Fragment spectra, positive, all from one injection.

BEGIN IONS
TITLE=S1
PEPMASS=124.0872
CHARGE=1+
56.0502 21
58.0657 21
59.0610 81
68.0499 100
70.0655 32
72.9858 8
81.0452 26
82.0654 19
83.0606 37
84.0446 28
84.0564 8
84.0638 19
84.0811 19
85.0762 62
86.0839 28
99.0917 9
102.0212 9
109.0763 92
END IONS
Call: Main product ions: 85.0762 C4H9N2+, 83.0606 C4H7N2+, 68.0499 C4H6N+, 59.0610 C2H7N2+. The ion is C6H10N3+. Elutes at 500 s.

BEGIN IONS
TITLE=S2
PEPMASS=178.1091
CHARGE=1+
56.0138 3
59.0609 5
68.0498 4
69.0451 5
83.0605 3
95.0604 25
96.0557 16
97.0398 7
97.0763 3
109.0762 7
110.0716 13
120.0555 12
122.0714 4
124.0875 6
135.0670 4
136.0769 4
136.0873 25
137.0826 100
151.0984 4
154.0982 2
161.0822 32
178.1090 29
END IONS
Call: Main product ions: 161.0822 C8H9N4+, 137.0826 C6H9N4+, 136.0873 C7H10N3+. The ion is C8H12N5+. Elutes at 501 s.

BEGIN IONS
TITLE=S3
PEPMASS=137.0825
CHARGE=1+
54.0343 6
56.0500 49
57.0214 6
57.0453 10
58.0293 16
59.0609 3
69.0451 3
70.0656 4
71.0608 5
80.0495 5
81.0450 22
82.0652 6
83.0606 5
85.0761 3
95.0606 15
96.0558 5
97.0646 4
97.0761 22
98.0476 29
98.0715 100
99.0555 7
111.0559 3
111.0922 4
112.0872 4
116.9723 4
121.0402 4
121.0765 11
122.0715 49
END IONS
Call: Assigned ions: 98.0715 C4H8N3+, 97.0761 C5H9N2+, 95.0606 C5H7N2+, 81.0450 C4H5N2+, 57.0453 C2H5N2+, 56.0500 C3H6N+. The ion is C6H9N4+. Elutes at 499 s.

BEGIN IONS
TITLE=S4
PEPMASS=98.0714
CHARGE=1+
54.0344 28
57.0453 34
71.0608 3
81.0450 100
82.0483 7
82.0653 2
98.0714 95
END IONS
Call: Main product ions: 81.0450 C4H5N2+, 57.0453 C2H5N2+, 54.0344 C3H4N+. The ion is C4H8N3+. Elutes at 499 s.

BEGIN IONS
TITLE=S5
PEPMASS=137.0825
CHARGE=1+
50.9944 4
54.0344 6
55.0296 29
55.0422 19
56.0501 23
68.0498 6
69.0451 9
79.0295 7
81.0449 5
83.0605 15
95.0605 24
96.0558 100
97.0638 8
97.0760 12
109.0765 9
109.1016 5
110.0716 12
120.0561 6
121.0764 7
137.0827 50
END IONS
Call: Fragment formulas: 96.0558 C4H6N3+, 95.0605 C5H7N2+, 56.0501 C3H6N+, 55.0296 C2H3N2+. The ion is C6H9N4+. Elutes at 501 s.

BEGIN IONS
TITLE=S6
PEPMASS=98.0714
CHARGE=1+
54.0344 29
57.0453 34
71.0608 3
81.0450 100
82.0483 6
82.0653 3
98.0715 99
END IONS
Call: Fragments: 81.0450 C4H5N2+, 57.0453 C2H5N2+. The ion is C4H8N3+. Elutes at 500 s.

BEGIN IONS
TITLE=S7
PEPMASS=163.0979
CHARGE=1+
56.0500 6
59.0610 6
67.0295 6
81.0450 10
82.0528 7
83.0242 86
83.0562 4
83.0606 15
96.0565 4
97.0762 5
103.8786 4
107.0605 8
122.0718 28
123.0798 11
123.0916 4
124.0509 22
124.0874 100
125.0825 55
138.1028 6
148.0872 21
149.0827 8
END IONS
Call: Peaks explained: 149.0827 C7H9N4+, 125.0825 C5H9N4+, 124.0874 C6H10N3+, 122.0718 C6H8N3+, 83.0606 C4H7N2+, 81.0450 C4H5N2+. The ion is C8H11N4+. Elutes at 499 s.

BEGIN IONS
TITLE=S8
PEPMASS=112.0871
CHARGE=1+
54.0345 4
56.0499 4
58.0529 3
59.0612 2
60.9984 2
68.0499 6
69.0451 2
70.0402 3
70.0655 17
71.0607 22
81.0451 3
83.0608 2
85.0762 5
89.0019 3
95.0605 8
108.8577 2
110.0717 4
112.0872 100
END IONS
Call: Fragment formulas: 95.0605 C5H7N2+, 71.0607 C3H7N2+, 70.0655 C4H8N+. The ion is C5H10N3+. Elutes at 501 s.

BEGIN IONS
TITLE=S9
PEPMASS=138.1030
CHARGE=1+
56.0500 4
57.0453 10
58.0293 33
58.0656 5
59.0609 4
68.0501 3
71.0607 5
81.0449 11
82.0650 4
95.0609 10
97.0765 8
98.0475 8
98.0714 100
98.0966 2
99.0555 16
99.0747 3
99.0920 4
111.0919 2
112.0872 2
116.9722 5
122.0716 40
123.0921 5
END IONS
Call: Fragment formulas: 122.0716 C6H8N3+, 98.0714 C4H8N3+, 97.0765 C5H9N2+, 95.0609 C5H7N2+, 81.0449 C4H5N2+, 57.0453 C2H5N2+. The ion is C7H12N3+. Elutes at 498 s.

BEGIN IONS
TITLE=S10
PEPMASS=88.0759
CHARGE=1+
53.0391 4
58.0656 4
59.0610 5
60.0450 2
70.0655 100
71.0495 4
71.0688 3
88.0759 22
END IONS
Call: Peaks explained: 70.0655 C4H8N+, 58.0656 C3H8N+. Ion C4H10NO+, likely [M+H]+ of C4H9NO; structure open. Elutes at 499 s.
Ranked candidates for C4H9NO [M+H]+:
- 4-Aminobutanal, NCCCC=O 10%
- not listed 90%

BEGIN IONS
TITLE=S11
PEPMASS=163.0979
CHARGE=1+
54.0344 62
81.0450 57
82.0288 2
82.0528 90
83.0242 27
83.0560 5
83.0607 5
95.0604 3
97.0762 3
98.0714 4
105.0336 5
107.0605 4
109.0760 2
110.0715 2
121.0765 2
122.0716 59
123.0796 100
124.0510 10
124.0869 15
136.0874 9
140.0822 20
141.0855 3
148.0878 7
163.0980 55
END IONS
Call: The ion is C8H11N4+. Elutes at 498 s.

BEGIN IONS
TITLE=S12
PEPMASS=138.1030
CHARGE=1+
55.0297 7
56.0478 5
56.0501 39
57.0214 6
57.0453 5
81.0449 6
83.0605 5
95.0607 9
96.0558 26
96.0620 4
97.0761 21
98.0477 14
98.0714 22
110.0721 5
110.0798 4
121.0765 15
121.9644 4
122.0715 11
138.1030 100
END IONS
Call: Fragments: 122.0715 C6H8N3+, 121.0765 C7H9N2+, 98.0714 C4H8N3+, 97.0761 C5H9N2+, 96.0558 C4H6N3+, 56.0501 C3H6N+. The ion is C7H12N3+. Elutes at 498 s.

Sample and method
Organism: Homo sapiens
Acquired on: Q Exactive
Study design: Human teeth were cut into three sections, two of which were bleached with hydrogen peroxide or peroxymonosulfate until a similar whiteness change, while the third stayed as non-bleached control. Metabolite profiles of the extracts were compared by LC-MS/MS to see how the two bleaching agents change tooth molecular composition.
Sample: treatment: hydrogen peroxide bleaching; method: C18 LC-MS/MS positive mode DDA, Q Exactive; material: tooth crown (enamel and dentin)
Dataset: phase 3 300 human teeth samples
